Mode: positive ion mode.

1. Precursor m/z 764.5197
123.1142 [4%]
184.0730 [100%]
185.0759 [20%]
282.2931 [5%]
328.2650 [8%]
339.2929 [4%]
354.2779 [7%]
623.5031 [56%] C41H67O4+
624.5039 [25%]
625.5104 [6%]
709.5115 [7%] C41H74O7P+ (loss of C2HNO)
761.5886 [8%]
What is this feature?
The ion is C43H75NO8P+. Class: Glycerophospholipids. Estimated probability 0.99. Retention 781 s.

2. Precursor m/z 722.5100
85.0606 [9%]
116.0673 [10%]
119.0877 [12%]
124.9976 [9%]
129.0549 [9%] C6H9O3+
131.0880 [9%]
132.0852 [9%]
133.0946 [16%]
149.1283 [10%]
161.1464 [11%]
162.1282 [9%] C11H16N+
174.1025 [9%]
184.0735 [100%]
185.0761 [9%]
185.1360 [21%]
186.0756 [17%] C8H12NO4+
187.1471 [10%] C14H19+
198.1244 [9%] C7H21NO3P+
213.1633 [9%] C16H21+
237.2110 [9%]
244.2202 [12%]
279.2677 [23%] C19H35O+
284.2854 [18%]
343.2054 [9%] C25H27O+
359.2593 [65%]
360.2601 [25%]
361.2699 [28%] C23H37O3+
482.2765 [9%]
542.4952 [17%]
543.4951 [17%]
559.3180 [10%]
581.4966 [15%]
582.4966 [9%] C35H69NO3P+
666.4815 [9%] C38H69NO6P+ (loss of C3H4O)
667.5067 [9%] C39H72O6P+ (loss of C2HNO)
720.5488 [10%]
Which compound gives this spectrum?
The ion is C41H73NO7P+. Class: Glycerophospholipids. Estimated probability 0.95. Retention 781 s.

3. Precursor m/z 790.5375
184.0724 [100%]
185.0751 [10%]
186.0798 [5%]
605.5473 [6%] C39H73O4+
649.5171 [50%] C43H69O4+
650.5202 [20%]
651.5217 [6%]
788.6077 [8%]
Identity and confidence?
The ion is C45H77NO8P+. Class: Glycerophospholipids. Estimated probability 1.00. Retention 790 s.

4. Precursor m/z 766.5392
107.0822 [10%]
109.1027 [7%]
119.0819 [8%]
120.9658 [5%]
121.0993 [8%]
132.0866 [6%]
133.0998 [10%] C10H13+
135.1182 [5%]
146.9823 [5%] C4H4O4P+
162.9501 [4%]
164.0101 [7%] C4H7NO4P+
184.0737 [71%]
185.0768 [4%]
199.1435 [6%]
203.1800 [6%] C15H23+
265.2532 [5%] C18H33O+
330.2743 [7%]
339.2873 [36%] C21H39O3+
340.2874 [5%]
361.2704 [6%] C23H37O3+
393.3029 [6%]
464.3089 [5%] C23H47NO6P+
476.3108 [4%] C24H47NO6P+
504.3549 [5%]
563.5342 [8%] C37H71O3+
583.4739 [5%]
623.4997 [15%]
624.5018 [7%]
625.5178 [100%] C41H69O4+
626.5153 [38%]
627.5126 [8%]
629.4755 [6%]
647.4990 [5%] C36H72O7P+
727.4609 [7%]
764.5310 [5%]
What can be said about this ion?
The ion is C43H77NO8P+. Class: Glycerophospholipids. Estimated probability 0.98. Retention 796 s.

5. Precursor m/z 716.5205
91.0567 [7%]
93.0675 [6%]
95.0829 [19%]
96.0889 [7%]
111.0809 [6%] C7H11O+
121.0972 [7%]
122.1111 [7%]
128.1102 [8%]
135.1152 [8%] C10H15+
137.1372 [8%]
141.1303 [7%]
149.1257 [7%]
181.1657 [7%]
184.0722 [55%]
185.0681 [15%] C8H11NO4+•
194.9990 [7%]
239.2411 [9%]
252.2690 [7%] C17H34N+
263.2354 [12%] C18H31O+
266.2622 [7%]
306.2841 [7%]
313.1966 [10%]
313.2882 [9%] C23H37+
337.2834 [8%] C18H42O3P+
380.2422 [7%] C21H34NO5+
419.2583 [7%]
423.7365 [7%]
428.2962 [9%]
508.3273 [6%]
516.5674 [8%]
552.5036 [7%]
575.5011 [100%] C37H67O4+
576.4967 [51%] C36H66NO4+
577.5179 [20%] C37H69O4+
622.4076 [7%]
698.5717 [7%]
What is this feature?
The ion is C39H75NO8P+. Class: Glycerophospholipids. Estimated probability 0.99. Retention 797 s.

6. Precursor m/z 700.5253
109.1158 [8%]
111.1186 [8%]
122.1090 [8%]
133.1049 [9%]
135.1100 [14%]
144.0678 [8%]
147.1154 [10%] C11H15+
148.9967 [8%]
167.0660 [8%]
173.0901 [8%]
184.0725 [66%]
185.0816 [12%]
219.2094 [15%] C16H27+
254.2455 [10%] C16H32NO+
264.2300 [18%] C17H30NO+
266.2794 [16%]
279.2786 [15%]
290.2800 [7%]
311.2589 [24%]
312.2577 [8%]
313.2743 [10%]
314.2754 [8%]
337.2712 [100%] C21H37O3+
338.2717 [35%]
339.2908 [15%] C24H37N+•
364.2540 [8%]
365.2993 [12%]
420.3023 [8%]
460.2864 [8%]
559.5099 [18%] C37H67O3+
561.5218 [21%] C37H69O3+
562.5165 [8%] C36H68NO3+
563.4999 [12%] C36H67O4+
639.4492 [9%]
698.4631 [8%]
698.9447 [9%]
Which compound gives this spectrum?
The ion is C39H75NO7P+. Class: Glycerophospholipids. Estimated probability 0.96. Retention 807 s.

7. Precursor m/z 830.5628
95.0857 [14%] C7H11+
109.1012 [8%] C8H13+
125.0005 [7%]
143.1091 [7%]
146.9812 [58%] C2H5NaO4P+
147.9865 [13%]
161.1411 [8%]
184.0728 [77%]
185.0782 [14%]
201.1629 [7%] C15H21+
269.0251 [8%]
295.9944 [7%]
339.2940 [9%]
340.2899 [7%]
353.2284 [7%]
396.7365 [7%]
441.2378 [7%]
467.2598 [7%]
469.2581 [7%]
502.3146 [7%]
623.5007 [8%]
625.5194 [26%]
645.4871 [7%]
646.4977 [9%]
647.5002 [66%]
648.4968 [30%]
649.5037 [26%]
758.5618 [7%]
769.4691 [9%]
769.5110 [8%] C44H75NaO7P+ (loss of C2H7NO)
771.4857 [51%] C43H73NaO8P+ (loss of C3H9N)
772.4933 [31%] C43H74NaO8P+•
773.4897 [16%]
786.3027 [7%]
828.5358 [19%]
830.5636 [100%] C46H82NNaO8P+ precursor
Identity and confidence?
The ion is C46H82NNaO8P+. Class: Glycerophospholipids. Estimated probability 0.94. Retention 808 s.

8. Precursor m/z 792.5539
119.0871 [5%]
146.9820 [7%]
184.0729 [100%]
185.0751 [6%]
341.3022 [8%] C21H41O3+
354.2841 [5%]
385.2727 [4%] C25H37O3+
605.5392 [5%]
649.5233 [4%]
651.5311 [61%] C43H71O4+
652.5360 [35%]
653.5396 [9%]
781.5491 [5%]
Which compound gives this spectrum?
The ion is C45H79NO8P+. Class: Glycerophospholipids. Estimated probability 1.00. Retention 810 s.

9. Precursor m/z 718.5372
99.0813 [4%]
109.1005 [5%] C8H13+
135.1171 [7%] C10H15+
137.1337 [6%]
177.1090 [4%]
184.0718 [100%]
185.0728 [4%]
240.2429 [7%]
247.2378 [6%]
265.2473 [7%]
493.6724 [4%]
496.8258 [4%]
575.4996 [6%] C37H67O4+
577.5162 [57%] C37H69O4+
578.5162 [23%]
579.5237 [7%]
716.5428 [5%]
What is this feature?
The ion is C39H77NO8P+. Estimated probability 0.99. Retention 813 s.

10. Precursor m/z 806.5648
146.9805 [34%]
184.0726 [100%]
185.0772 [4%]
601.5188 [9%]
602.5090 [5%] C38H68NO4+
621.4835 [8%]
623.4970 [23%]
624.4995 [8%]
745.4589 [5%]
747.4901 [21%] C43H72O8P+ (loss of C3H9N)
748.4996 [6%]
804.5504 [7%]
806.5638 [27%] C46H81NO8P+ precursor
Which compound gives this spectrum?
Ion C46H81NO8P+, likely [M+H]+ of C46H80NO8P; structure open. Class: Glycerophospholipids. Estimated probability 0.92. Retention 814 s.

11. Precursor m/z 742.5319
104.1060 [5%] C5H14NO+
109.1014 [11%] C8H13+
121.1002 [5%] C9H13+
125.0048 [6%]
164.0060 [14%]
164.0341 [6%] C8H6NO3+
177.1671 [5%]
179.0609 [5%]
184.0731 [100%]
204.1816 [5%]
239.2375 [10%] C16H31O+
266.2428 [5%] C15H33NNaO+
280.2698 [7%]
306.2739 [5%] C18H37NNaO+
307.2655 [6%]
311.2589 [6%]
313.2715 [6%] C19H37O3+
516.3307 [5%]
559.4609 [9%]
577.5181 [8%]
585.7112 [6%]
595.3646 [7%]
599.4946 [10%]
600.5140 [12%]
601.5206 [27%]
602.5207 [14%]
603.5315 [34%] C37H72NaO4+
604.5412 [6%] C35H75NO4P+
662.7885 [5%]
683.4199 [6%]
683.4535 [6%]
687.4227 [5%]
697.4711 [6%] C37H71NaO8P+ (loss of C2H7N)
733.5156 [7%]
740.5264 [12%]
742.5321 [9%]
What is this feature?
The ion is C39H78NNaO8P+. Class: Glycerophospholipids. This ion alone may not settle the call. Estimated probability 0.94. Retention 816 s.

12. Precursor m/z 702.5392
95.0820 [7%]
98.9827 [4%] H4O4P+
107.0858 [4%] C8H11+
121.0998 [8%] C9H13+
125.1005 [5%]
135.1194 [4%]
139.1107 [5%] C9H15O+
149.1332 [7%]
153.1388 [5%]
165.1718 [5%]
184.0718 [30%]
185.0746 [4%]
195.0009 [4%]
223.1951 [5%]
227.2092 [5%]
265.2482 [13%]
267.2846 [7%]
279.2639 [16%]
308.2946 [6%] C20H38NO+
313.2728 [15%] C19H37O3+
314.2758 [6%]
339.2882 [100%] C21H39O3+
340.2930 [35%]
364.2596 [18%]
420.2371 [4%]
434.9450 [5%]
462.2895 [4%]
492.6642 [4%]
493.3359 [4%]
560.5005 [9%] C36H66NO3+
560.5370 [6%] C37H70NO2+
561.5154 [17%]
563.5285 [6%]
699.9402 [4%]
700.4943 [4%]
Annotation?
The ion is C39H77NO7P+. Class: Glycerophospholipids. Estimated probability 1.00. Retention 829 s.

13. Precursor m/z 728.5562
93.0648 [7%]
121.0999 [11%] C9H13+
125.0982 [7%]
135.1147 [7%]
145.9974 [7%]
147.9808 [7%]
151.1440 [9%]
155.0069 [11%]
164.0052 [11%]
181.1658 [9%]
184.0723 [46%]
185.1169 [7%] C10H17O3+
195.0019 [10%]
286.0066 [8%]
292.3092 [7%]
308.2887 [13%]
339.2870 [100%] C21H39O3+
340.2932 [29%]
341.2954 [8%]
361.2596 [8%]
363.2912 [22%] C26H37N+•
365.2576 [10%]
365.3015 [25%] C23H41O3+
390.2819 [9%]
392.2421 [8%]
411.9272 [9%]
424.2740 [7%]
577.5256 [8%] C34H74O4P+
587.5347 [11%] C39H71O3+
588.5355 [14%] C38H70NO3+
628.5402 [8%] C37H75NO4P+
683.4920 [11%]
684.5093 [9%]
699.9720 [7%]
726.5433 [8%]
726.8528 [7%]
What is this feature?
The ion is C41H79NO7P+. Class: Glycerophospholipids. Estimated probability 0.98. Retention 837 s.

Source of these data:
Sample origin: Mus musculus
Instrument: maXis
Study design: Control mouse dataset with aqueous (A) and organic (B) extraction fractions of numbered samples, plus chow, stool, control and QC samples. Runs are triplicate injections of each sample.
Preparation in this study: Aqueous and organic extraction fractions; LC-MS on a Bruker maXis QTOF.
Extract: aqueous
Project: Mouse dataset
Keywords: Mouse
MassIVE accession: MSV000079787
